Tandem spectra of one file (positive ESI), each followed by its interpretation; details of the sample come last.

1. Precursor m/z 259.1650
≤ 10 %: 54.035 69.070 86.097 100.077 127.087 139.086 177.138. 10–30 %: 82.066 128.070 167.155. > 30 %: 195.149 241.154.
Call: Likely formula C12H22N2O4 ([M+H]+, ion C12H23N2O4+). Likely class: Carboxylic acids and derivatives. RT 504 s.
Peaks:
- m/z 195.149 C11H19N2O+ loss of CH2O2 + H2O
- m/z 167.155 C10H19N2+ loss of C2H4O4
- m/z 139.086 C7H11N2O+
- m/z 128.070 C6H10NO2+
- m/z 127.087 C6H11N2O+
- m/z 86.097 C5H12N+
- m/z 82.066 C5H8N+

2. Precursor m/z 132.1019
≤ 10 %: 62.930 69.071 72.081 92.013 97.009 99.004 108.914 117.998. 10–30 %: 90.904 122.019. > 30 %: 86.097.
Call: Likely formula C6H13NO2 ([M+H]+, ion C6H14NO2+). Likely class: Carboxylic acids and derivatives. RT 555 s.
Structure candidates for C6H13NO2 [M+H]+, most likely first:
- Leucine, CC(C)CC(N)C(=O)O: 7%
- Isoleucine, CCC(C)C(N)C(=O)O: 7%
- Norleucine, CCCCC(N)C(=O)O: 3%
- something else: 83%
Peaks:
- m/z 86.097 C5H12N+ loss of CH2O2
- m/z 72.081 C4H10N+ loss of C2H4O2
- m/z 69.071 C5H9+ loss of CH5NO2

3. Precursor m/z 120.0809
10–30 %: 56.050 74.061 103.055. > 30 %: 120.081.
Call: Composition C8H10N+; not identified further. RT 795 s.
Peaks:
- m/z 120.081 C8H10N+ precursor
- m/z 103.055 C8H7+ loss of NH3
- m/z 56.050 C3H6N+ loss of C5H4

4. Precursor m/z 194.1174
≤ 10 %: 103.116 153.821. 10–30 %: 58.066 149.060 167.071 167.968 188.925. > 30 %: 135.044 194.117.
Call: Composition C11H16NO2+; not identified further. RT 888 s.
Structure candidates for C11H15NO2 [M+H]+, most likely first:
- 3,4-Methylenedioxy-N-methylamphetamine (MDMA), CNC(C)Cc1ccc2c(c1)OCO2: 41%
- 1,3-Benzodioxolylbutanamine, CCC(N)Cc1ccc2c(c1)OCO2: 7%
- Lobivine, CN(C)CCc1ccc2c(c1)OCO2: 6%
- 3,4-Methylenedioxyphentermine, CC(C)(N)Cc1ccc2c(c1)OCO2: 4%
- something else: 42%
Peaks:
- m/z 194.117 C11H16NO2+ precursor
- m/z 149.060 C9H9O2+ loss of C2H7N
- m/z 135.044 C8H7O2+ loss of C3H9N
- m/z 58.066 C3H8N+

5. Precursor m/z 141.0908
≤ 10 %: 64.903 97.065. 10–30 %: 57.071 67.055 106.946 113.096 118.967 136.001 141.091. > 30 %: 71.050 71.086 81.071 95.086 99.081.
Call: Composition C8H13O2+; not identified further. RT 1055 s.
Peaks:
- m/z 141.091 C8H13O2+ precursor
- m/z 113.096 C7H13O+ loss of CO
- m/z 99.081 C6H11O+ loss of C2H2O
- m/z 97.065 C6H9O+ loss of C2H4O
- m/z 95.086 C7H11+ loss of CH2O2
- m/z 81.071 C6H9+ loss of C2H4O2
- m/z 71.086 C5H11+ loss of C3H2O2
- m/z 71.050 C4H7O+ loss of C4H6O
- m/z 67.055 C5H7+ loss of C3H6O2
- m/z 57.071 C4H9+ loss of C4H4O2

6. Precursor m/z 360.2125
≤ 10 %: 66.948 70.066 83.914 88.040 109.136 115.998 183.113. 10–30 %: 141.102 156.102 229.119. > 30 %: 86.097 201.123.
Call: Likely formula C16H29N3O6 ([M+H]+, ion C16H30N3O6+). RT 592 s.
Peaks:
- m/z 229.119 C10H17N2O4+
- m/z 201.123 C9H17N2O3+
- m/z 183.113 C9H15N2O2+
- m/z 156.102 C8H14NO2+
- m/z 141.102 C7H13N2O+
- m/z 115.998 C3H2NO4+
- m/z 88.040 C3H6NO2+
- m/z 86.097 C5H12N+
- m/z 70.066 C4H8N+

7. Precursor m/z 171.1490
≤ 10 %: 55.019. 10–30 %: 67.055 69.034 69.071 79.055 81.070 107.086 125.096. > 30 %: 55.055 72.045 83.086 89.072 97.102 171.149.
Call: Composition C9H19N2O+; not identified further. RT 794 s.
Peaks:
- m/z 171.149 C9H19N2O+ precursor
- m/z 125.096 C8H13O+ loss of CH6N2
- m/z 107.086 C8H11+ loss of CH8N2O
- m/z 97.102 C7H13+ loss of C2H6N2O
- m/z 89.072 C3H9N2O+ loss of C6H10
- m/z 83.086 C6H11+ loss of C3H8N2O
- m/z 81.070 C6H9+ loss of C3H10N2O
- m/z 79.055 C6H7+ loss of C3H12N2O
- m/z 72.045 C3H6NO+ loss of C6H13N
- m/z 69.071 C5H9+
- m/z 69.034 C4H5O+
- m/z 67.055 C5H7+
- m/z 55.055 C4H7+
- m/z 55.019 C3H3O+

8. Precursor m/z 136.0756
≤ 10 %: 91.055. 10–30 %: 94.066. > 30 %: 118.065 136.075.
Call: Composition C8H10NO+; not identified further. RT 898 s.
Peaks:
- m/z 136.075 C8H10NO+ precursor
- m/z 118.065 C8H8N+ loss of H2O
- m/z 94.066 C6H8N+ loss of C2H2O
- m/z 91.055 C7H7+ loss of CH3NO

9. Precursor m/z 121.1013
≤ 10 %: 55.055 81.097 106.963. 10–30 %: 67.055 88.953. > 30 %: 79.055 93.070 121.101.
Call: Composition C9H13+; not identified further. RT 1002 s.
Peaks:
- m/z 121.101 C9H13+ precursor
- m/z 93.070 C7H9+ loss of C2H4
- m/z 79.055 C6H7+ loss of C3H6
- m/z 67.055 C5H7+ loss of C4H6
- m/z 55.055 C4H7+ loss of C5H6

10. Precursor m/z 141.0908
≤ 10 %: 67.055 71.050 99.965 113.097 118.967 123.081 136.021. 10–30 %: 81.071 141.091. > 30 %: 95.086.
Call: Composition C8H13O2+; not identified further. RT 618 s.
Peaks:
- m/z 141.091 C8H13O2+ precursor
- m/z 123.081 C8H11O+ loss of H2O
- m/z 113.097 C7H13O+ loss of CO
- m/z 95.086 C7H11+ loss of CH2O2
- m/z 81.071 C6H9+ loss of C2H4O2
- m/z 71.050 C4H7O+ loss of C4H6O
- m/z 67.055 C5H7+ loss of C3H6O2

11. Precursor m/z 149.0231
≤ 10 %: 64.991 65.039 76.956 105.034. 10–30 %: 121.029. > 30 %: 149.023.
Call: Composition C8H5O3+; not identified further. RT 905 s.
Peaks:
- m/z 149.023 C8H5O3+ precursor
- m/z 121.029 C7H5O2+ loss of CO
- m/z 105.034 C7H5O+ loss of CO2
- m/z 65.039 C5H5+ loss of C3O3

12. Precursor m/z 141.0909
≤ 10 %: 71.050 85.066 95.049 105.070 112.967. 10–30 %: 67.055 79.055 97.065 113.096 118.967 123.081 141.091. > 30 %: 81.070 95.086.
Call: Composition C8H13O2+; not identified further. RT 572 s.
Structure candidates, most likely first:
- 5-Oxooctanoic acid, CCCC(=O)CCCC(=O)O as [M+H-H2O]+: 9%
- 4-methyl-5-propyl-3H-furan-2-one, CCCC1=C(C)CC(=O)O1 as [M+H]+: 4%
- 2,2,4,4-Tetramethylcyclobutanedione, CC1(C)C(=O)C(C)(C)C1=O as [M+H]+: 4%
- something else: 83%
Peaks:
- m/z 141.091 C8H13O2+ precursor
- m/z 123.081 C8H11O+ loss of H2O
- m/z 113.096 C7H13O+ loss of CO
- m/z 105.070 C8H9+ loss of 2 H2O
- m/z 97.065 C6H9O+ loss of C2H4O
- m/z 95.086 C7H11+ loss of CH2O2
- m/z 95.049 C6H7O+ loss of C2H6O
- m/z 85.066 C5H9O+ loss of C3H4O
- m/z 81.070 C6H9+ loss of C2H4O2
- m/z 79.055 C6H7+ loss of C2H6O2
- m/z 71.050 C4H7O+ loss of C4H6O
- m/z 67.055 C5H7+ loss of C3H6O2

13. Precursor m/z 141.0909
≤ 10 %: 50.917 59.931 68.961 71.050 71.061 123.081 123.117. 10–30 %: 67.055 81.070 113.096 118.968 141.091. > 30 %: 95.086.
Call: Composition C8H13O2+; not identified further. RT 662 s.
Structure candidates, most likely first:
- 5-Oxooctanoic acid, CCCC(=O)CCCC(=O)O as [M+H-H2O]+: 9%
- 4-methyl-5-propyl-3H-furan-2-one, CCCC1=C(C)CC(=O)O1 as [M+H]+: 4%
- 2,2,4,4-Tetramethylcyclobutanedione, CC1(C)C(=O)C(C)(C)C1=O as [M+H]+: 4%
- something else: 83%
Peaks:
- m/z 141.091 C8H13O2+ precursor
- m/z 123.081 C8H11O+ loss of H2O
- m/z 113.096 C7H13O+ loss of CO
- m/z 95.086 C7H11+ loss of CH2O2
- m/z 81.070 C6H9+ loss of C2H4O2
- m/z 71.050 C4H7O+ loss of C4H6O
- m/z 67.055 C5H7+ loss of C3H6O2

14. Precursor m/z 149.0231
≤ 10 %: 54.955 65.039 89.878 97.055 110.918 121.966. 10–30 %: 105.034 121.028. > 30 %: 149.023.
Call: Composition C8H5O3+; not identified further. RT 893 s.
Peaks:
- m/z 149.023 C8H5O3+ precursor
- m/z 121.028 C7H5O2+ loss of CO
- m/z 105.034 C7H5O+ loss of CO2
- m/z 65.039 C5H5+ loss of C3O3

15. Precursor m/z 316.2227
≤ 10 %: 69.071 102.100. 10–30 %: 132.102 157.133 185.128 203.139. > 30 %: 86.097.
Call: Likely formula C15H29N3O4 ([M+H]+, ion C15H30N3O4+). RT 585 s.
Structure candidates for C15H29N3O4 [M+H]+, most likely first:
- Leu-Ala-Leu, CC(C)CC(N)C(=O)NC(C)C(=O)NC(CC(C)C)C(=O)O: 13%
- something else: 87%
Peaks:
- m/z 203.139 C9H19N2O3+
- m/z 157.133 C8H17N2O+
- m/z 132.102 C6H14NO2+
- m/z 86.097 C5H12N+
- m/z 69.071 C5H9+

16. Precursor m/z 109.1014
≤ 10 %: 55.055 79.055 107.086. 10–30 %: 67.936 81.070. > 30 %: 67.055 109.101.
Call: Composition C8H13+; not identified further. RT 896 s.
Peaks:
- m/z 109.101 C8H13+ precursor
- m/z 81.070 C6H9+ loss of C2H4
- m/z 79.055 C6H7+ loss of C2H6
- m/z 67.055 C5H7+ loss of C3H6
- m/z 55.055 C4H7+ loss of C4H6

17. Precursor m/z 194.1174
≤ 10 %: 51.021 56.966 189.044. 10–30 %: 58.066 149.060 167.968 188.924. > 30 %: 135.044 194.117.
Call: Composition C11H16NO2+; not identified further. RT 945 s.
Structure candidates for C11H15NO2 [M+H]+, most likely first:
- 3,4-Methylenedioxy-N-methylamphetamine (MDMA), CNC(C)Cc1ccc2c(c1)OCO2: 41%
- 1,3-Benzodioxolylbutanamine, CCC(N)Cc1ccc2c(c1)OCO2: 7%
- Lobivine, CN(C)CCc1ccc2c(c1)OCO2: 6%
- 3,4-Methylenedioxyphentermine, CC(C)(N)Cc1ccc2c(c1)OCO2: 4%
- something else: 42%
Peaks:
- m/z 194.117 C11H16NO2+ precursor
- m/z 149.060 C9H9O2+ loss of C2H7N
- m/z 135.044 C8H7O2+ loss of C3H9N
- m/z 58.066 C3H8N+

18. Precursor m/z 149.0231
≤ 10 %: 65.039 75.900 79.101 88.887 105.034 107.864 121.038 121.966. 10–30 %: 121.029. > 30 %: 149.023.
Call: Composition C8H5O3+; not identified further. RT 961 s.
Peaks:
- m/z 149.023 C8H5O3+ precursor
- m/z 121.029 C7H5O2+ loss of CO
- m/z 105.034 C7H5O+ loss of CO2
- m/z 65.039 C5H5+ loss of C3O3

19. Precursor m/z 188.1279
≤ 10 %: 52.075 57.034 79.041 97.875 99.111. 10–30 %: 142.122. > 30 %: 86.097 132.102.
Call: Likely formula C9H17NO3 ([M+H]+, ion C9H18NO3+). Likely class: Carboxylic acids and derivatives. RT 715 s.
Structure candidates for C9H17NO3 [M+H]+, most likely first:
- 4-methyl-2-(propanoylamino)pentanoic acid, CCC(=O)NC(CC(C)C)C(=O)O: 22%
- something else: 78%
Peaks:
- m/z 142.122 C8H16NO+ loss of CH2O2
- m/z 132.102 C6H14NO2+ loss of C3H4O
- m/z 86.097 C5H12N+
- m/z 57.034 C3H5O+

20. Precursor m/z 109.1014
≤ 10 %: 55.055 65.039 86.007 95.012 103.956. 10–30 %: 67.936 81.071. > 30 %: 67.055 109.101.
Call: Composition C8H13+; not identified further. RT 907 s.
Peaks:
- m/z 109.101 C8H13+ precursor
- m/z 81.071 C6H9+ loss of C2H4
- m/z 67.055 C5H7+ loss of C3H6
- m/z 65.039 C5H5+ loss of C3H8
- m/z 55.055 C4H7+ loss of C4H6

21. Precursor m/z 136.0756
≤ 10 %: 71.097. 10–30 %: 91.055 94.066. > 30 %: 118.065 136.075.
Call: Composition C8H10NO+; not identified further. RT 909 s.
Peaks:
- m/z 136.075 C8H10NO+ precursor
- m/z 118.065 C8H8N+ loss of H2O
- m/z 94.066 C6H8N+ loss of C2H2O
- m/z 91.055 C7H7+ loss of CH3NO

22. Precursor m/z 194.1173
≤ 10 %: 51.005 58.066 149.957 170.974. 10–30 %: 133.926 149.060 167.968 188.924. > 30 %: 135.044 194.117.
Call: Composition C11H16NO2+; not identified further. RT 912 s.
Structure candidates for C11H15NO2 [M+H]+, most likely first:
- 3,4-Methylenedioxy-N-methylamphetamine (MDMA), CNC(C)Cc1ccc2c(c1)OCO2: 42%
- 1,3-Benzodioxolylbutanamine, CCC(N)Cc1ccc2c(c1)OCO2: 7%
- Lobivine, CN(C)CCc1ccc2c(c1)OCO2: 6%
- 3,4-Methylenedioxyphentermine, CC(C)(N)Cc1ccc2c(c1)OCO2: 4%
- something else: 41%
Peaks:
- m/z 194.117 C11H16NO2+ precursor
- m/z 149.060 C9H9O2+ loss of C2H7N
- m/z 135.044 C8H7O2+ loss of C3H9N
- m/z 58.066 C3H8N+

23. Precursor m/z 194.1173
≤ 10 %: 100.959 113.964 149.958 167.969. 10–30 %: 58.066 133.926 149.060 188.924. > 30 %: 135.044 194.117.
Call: Composition C11H16NO2+; not identified further. RT 979 s.
Structure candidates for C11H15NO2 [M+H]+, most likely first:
- 3,4-Methylenedioxy-N-methylamphetamine (MDMA), CNC(C)Cc1ccc2c(c1)OCO2: 42%
- 1,3-Benzodioxolylbutanamine, CCC(N)Cc1ccc2c(c1)OCO2: 7%
- Lobivine, CN(C)CCc1ccc2c(c1)OCO2: 6%
- 3,4-Methylenedioxyphentermine, CC(C)(N)Cc1ccc2c(c1)OCO2: 4%
- something else: 41%
Peaks:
- m/z 194.117 C11H16NO2+ precursor
- m/z 149.060 C9H9O2+ loss of C2H7N
- m/z 135.044 C8H7O2+ loss of C3H9N
- m/z 58.066 C3H8N+

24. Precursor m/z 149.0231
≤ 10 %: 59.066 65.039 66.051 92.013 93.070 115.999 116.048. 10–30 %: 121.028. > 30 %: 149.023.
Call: Composition C8H5O3+; not identified further. RT 939 s.
Peaks:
- m/z 149.023 C8H5O3+ precursor
- m/z 121.028 C7H5O2+ loss of CO
- m/z 65.039 C5H5+ loss of C3O3

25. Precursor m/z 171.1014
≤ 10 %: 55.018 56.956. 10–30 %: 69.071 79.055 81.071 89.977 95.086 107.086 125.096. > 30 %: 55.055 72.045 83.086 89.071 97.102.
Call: Composition C9H15O3+; not identified further. RT 795 s.
Structure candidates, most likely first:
- Azelaic acid, O=C(O)CCCCCCCC(=O)O as [M+H-H2O]+: 21%
- 4-hydroxybut-2-enyl 3-methylbut-2-enoate, CC(C)=CC(=O)OCC=CCO as [M+H]+: 7%
- something else: 72%
Peaks:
- m/z 125.096 C8H13O+ loss of CH2O2
- m/z 107.086 C8H11+ loss of CH2O2 + H2O
- m/z 97.102 C7H13+ loss of C2H2O3
- m/z 95.086 C7H11+ loss of C2H4O3
- m/z 83.086 C6H11+ loss of C3H4O3
- m/z 81.071 C6H9+ loss of C3H6O3
- m/z 79.055 C6H7+ loss of C3H8O3
- m/z 69.071 C5H9+
- m/z 55.055 C4H7+
- m/z 55.018 C3H3O+

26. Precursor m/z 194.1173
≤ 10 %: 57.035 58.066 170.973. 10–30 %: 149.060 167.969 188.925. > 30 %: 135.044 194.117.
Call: Composition C11H16NO2+; not identified further. RT 1035 s.
Structure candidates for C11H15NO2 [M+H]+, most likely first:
- 3,4-Methylenedioxy-N-methylamphetamine (MDMA), CNC(C)Cc1ccc2c(c1)OCO2: 42%
- 1,3-Benzodioxolylbutanamine, CCC(N)Cc1ccc2c(c1)OCO2: 7%
- Lobivine, CN(C)CCc1ccc2c(c1)OCO2: 6%
- 3,4-Methylenedioxyphentermine, CC(C)(N)Cc1ccc2c(c1)OCO2: 4%
- something else: 41%
Peaks:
- m/z 194.117 C11H16NO2+ precursor
- m/z 149.060 C9H9O2+ loss of C2H7N
- m/z 135.044 C8H7O2+ loss of C3H9N
- m/z 58.066 C3H8N+
- m/z 57.035 C3H5O+

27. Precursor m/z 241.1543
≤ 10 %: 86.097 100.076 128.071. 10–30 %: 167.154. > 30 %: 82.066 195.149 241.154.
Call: Likely formula C12H20N2O3 ([M+H]+, ion C12H21N2O3+). Likely class: Carboxylic acids and derivatives. RT 514 s.
Structure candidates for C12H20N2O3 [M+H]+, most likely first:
- CCC(C)C(NC(=O)C1=NCCCC1)C(=O)O (in silico): 13%
- CC(C)CC(NC(=O)C1=NCCCC1)C(=O)O (in silico): 5%
- CCC(C)C(NC(=O)C(C)=C1CNC1)C(=O)O: 3%
- something else: 79%
Peaks:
- m/z 241.154 C12H21N2O3+ precursor
- m/z 195.149 C11H19N2O+ loss of CH2O2
- m/z 167.154 C10H19N2+ loss of C2H2O3
- m/z 128.071 C6H10NO2+
- m/z 86.097 C5H12N+
- m/z 82.066 C5H8N+

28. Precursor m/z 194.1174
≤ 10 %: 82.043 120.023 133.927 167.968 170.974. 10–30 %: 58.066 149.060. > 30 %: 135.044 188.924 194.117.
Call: Composition C11H16NO2+; not identified further. RT 1013 s.
Structure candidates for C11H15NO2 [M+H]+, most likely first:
- 3,4-Methylenedioxy-N-methylamphetamine (MDMA), CNC(C)Cc1ccc2c(c1)OCO2: 42%
- 1,3-Benzodioxolylbutanamine, CCC(N)Cc1ccc2c(c1)OCO2: 7%
- Lobivine, CN(C)CCc1ccc2c(c1)OCO2: 6%
- 3,4-Methylenedioxyphentermine, CC(C)(N)Cc1ccc2c(c1)OCO2: 4%
- something else: 41%
Peaks:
- m/z 194.117 C11H16NO2+ precursor
- m/z 149.060 C9H9O2+ loss of C2H7N
- m/z 135.044 C8H7O2+ loss of C3H9N
- m/z 58.066 C3H8N+

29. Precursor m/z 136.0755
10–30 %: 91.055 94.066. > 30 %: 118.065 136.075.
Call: Composition C8H10NO+; not identified further. RT 823 s.
Peaks:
- m/z 136.075 C8H10NO+ precursor
- m/z 118.065 C8H8N+ loss of H2O
- m/z 94.066 C6H8N+ loss of C2H2O
- m/z 91.055 C7H7+ loss of CH3NO

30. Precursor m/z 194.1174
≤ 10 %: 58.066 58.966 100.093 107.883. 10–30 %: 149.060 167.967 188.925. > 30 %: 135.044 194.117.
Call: Composition C11H16NO2+; not identified further. RT 956 s.
Structure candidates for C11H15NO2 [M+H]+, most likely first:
- 3,4-Methylenedioxy-N-methylamphetamine (MDMA), CNC(C)Cc1ccc2c(c1)OCO2: 42%
- 1,3-Benzodioxolylbutanamine, CCC(N)Cc1ccc2c(c1)OCO2: 7%
- Lobivine, CN(C)CCc1ccc2c(c1)OCO2: 6%
- 3,4-Methylenedioxyphentermine, CC(C)(N)Cc1ccc2c(c1)OCO2: 4%
- something else: 41%
Peaks:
- m/z 194.117 C11H16NO2+ precursor
- m/z 149.060 C9H9O2+ loss of C2H7N
- m/z 135.044 C8H7O2+ loss of C3H9N
- m/z 58.066 C3H8N+

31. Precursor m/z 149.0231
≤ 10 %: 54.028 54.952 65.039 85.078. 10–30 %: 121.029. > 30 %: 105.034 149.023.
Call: Composition C8H5O3+; not identified further. RT 882 s.
Peaks:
- m/z 149.023 C8H5O3+ precursor
- m/z 121.029 C7H5O2+ loss of CO
- m/z 105.034 C7H5O+ loss of CO2
- m/z 65.039 C5H5+ loss of C3O3

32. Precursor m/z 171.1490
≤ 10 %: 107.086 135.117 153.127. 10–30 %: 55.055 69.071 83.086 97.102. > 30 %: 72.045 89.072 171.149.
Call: Likely formula C9H18N2O ([M+H]+, ion C9H19N2O+). RT 783 s.
Structure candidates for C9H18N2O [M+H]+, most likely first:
- 3-Cyclohexyl-1,1-dimethylurea, CN(C)C(=O)NC1CCCCC1: 49%
- something else: 51%
Peaks:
- m/z 171.149 C9H19N2O+ precursor
- m/z 107.086 C8H11+ loss of CH8N2O
- m/z 97.102 C7H13+ loss of C2H6N2O
- m/z 89.072 C3H9N2O+ loss of C6H10
- m/z 83.086 C6H11+ loss of C3H8N2O
- m/z 72.045 C3H6NO+ loss of C6H13N
- m/z 69.071 C5H9+
- m/z 55.055 C4H7+

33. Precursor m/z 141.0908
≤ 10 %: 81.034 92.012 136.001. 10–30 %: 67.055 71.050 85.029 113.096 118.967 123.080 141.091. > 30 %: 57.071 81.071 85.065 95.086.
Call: Composition C8H13O2+; not identified further. RT 844 s.
Structure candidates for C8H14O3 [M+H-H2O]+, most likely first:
- 4-keto-n-caprylic acid, CCCCC(=O)CCC(=O)O: 32%
- something else: 68%
Peaks:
- m/z 141.091 C8H13O2+ precursor
- m/z 123.080 C8H11O+ loss of H2O
- m/z 113.096 C7H13O+ loss of CO
- m/z 95.086 C7H11+ loss of CH2O2
- m/z 85.065 C5H9O+ loss of C3H4O
- m/z 85.029 C4H5O2+ loss of C4H8
- m/z 81.071 C6H9+ loss of C2H4O2
- m/z 81.034 C5H5O+ loss of C3H8O
- m/z 71.050 C4H7O+ loss of C4H6O
- m/z 67.055 C5H7+ loss of C3H6O2
- m/z 57.071 C4H9+ loss of C4H4O2

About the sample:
Mass spectrometer: Q Exactive
Material: sewage sludge
Method: iterative inclusion list acquisition
Study: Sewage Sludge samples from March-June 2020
